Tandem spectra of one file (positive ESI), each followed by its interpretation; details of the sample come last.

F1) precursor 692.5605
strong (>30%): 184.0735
Ion C38H79NO7P+, likely [M+H]+ of C38H78NO7P; structure open. Confidence 0.90.
Fragment ions: 184.0735 C5H15NO4P+

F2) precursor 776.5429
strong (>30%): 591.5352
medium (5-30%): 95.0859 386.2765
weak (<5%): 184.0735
phosphatidylserine; PS 35:1; C41H78NO10P; [M+H]+. Only the total of carbons and double bonds is known.
Fragment ions: 95.0859 C7H11+ | 591.5352 C38H71O4+ loss of C3H8NO6P

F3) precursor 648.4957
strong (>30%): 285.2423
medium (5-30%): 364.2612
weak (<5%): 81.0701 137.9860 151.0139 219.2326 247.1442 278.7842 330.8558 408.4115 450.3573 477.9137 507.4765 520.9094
Ion C35H71NO7P+, likely [M+H]+ of C35H70NO7P; structure open. Likely class: Glycerophospholipids. Confidence 0.92.
Fragment ions: 81.0701 C6H9+ | 285.2423 C17H33O3+ | 364.2612 C18H39NO4P+ | 507.4765 C33H63O3+ loss of C2H8NO4P

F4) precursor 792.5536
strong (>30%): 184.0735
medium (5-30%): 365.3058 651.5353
The ion is C45H79NO8P+. Confidence 0.99.
Fragment ions: 184.0735 C5H15NO4P+ | 365.3058 C23H41O3+ | 651.5353 C43H71O4+ loss of C2H8NO4P

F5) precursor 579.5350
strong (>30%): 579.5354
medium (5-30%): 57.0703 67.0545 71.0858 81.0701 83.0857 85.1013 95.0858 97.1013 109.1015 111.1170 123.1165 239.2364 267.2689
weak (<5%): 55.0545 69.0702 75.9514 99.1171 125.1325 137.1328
The ion is C37H71O4+. Likely class: Glycerolipids. Confidence 1.00.
Fragment ions: 55.0545 C4H7+ | 57.0703 C4H9+ | 67.0545 C5H7+ | 69.0702 C5H9+ | 71.0858 C5H11+ | 81.0701 C6H9+ | 83.0857 C6H11+ | 85.1013 C6H13+ | 95.0858 C7H11+ | 97.1013 C7H13+ | 99.1171 C7H15+ | 109.1015 C8H13+ | 111.1170 C8H15+ | 123.1165 C9H15+ | 125.1325 C9H17+ | 137.1328 C10H17+ | 239.2364 C16H31O+ | 267.2689 C18H35O+ | 579.5354 precursor

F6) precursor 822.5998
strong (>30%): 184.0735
The ion is C47H85NO8P+. Likely class: Glycerophospholipids. Confidence 0.93.
Fragment ions: 184.0735 C5H15NO4P+

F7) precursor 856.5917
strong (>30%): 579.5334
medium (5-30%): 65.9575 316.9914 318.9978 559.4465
Fragments are those of a phosphatidylinositol. Mass fits PI 34:0, C43H83O13P, as [M+NH4]+. Sum composition; the individual chains are not resolved.
Fragment ions: 316.9914 C7H10O12P+ | 559.4465 C32H64O5P+ | 579.5334 C37H71O4+

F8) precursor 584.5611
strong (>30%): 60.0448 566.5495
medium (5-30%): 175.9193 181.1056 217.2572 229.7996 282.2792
The ion is C36H74NO4+. Confidence 0.99.
Fragment ions: 60.0448 C2H6NO+ | 282.2792 C18H36NO+ | 566.5495 C36H72NO3+ loss of H2O

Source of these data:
Sample origin: Homo sapiens
Acquired on: Thermo Q Exactive Orbitrap
This injection: extract: butanol-methanol (1:1); strain: LNCaP AI; material: LNCaP AI cells; method: positive polarity, reversed-phase C18; chromatography: Reversed phase; Acquity CSH C18 (100 x 2.1mm, 1.7um)
Project: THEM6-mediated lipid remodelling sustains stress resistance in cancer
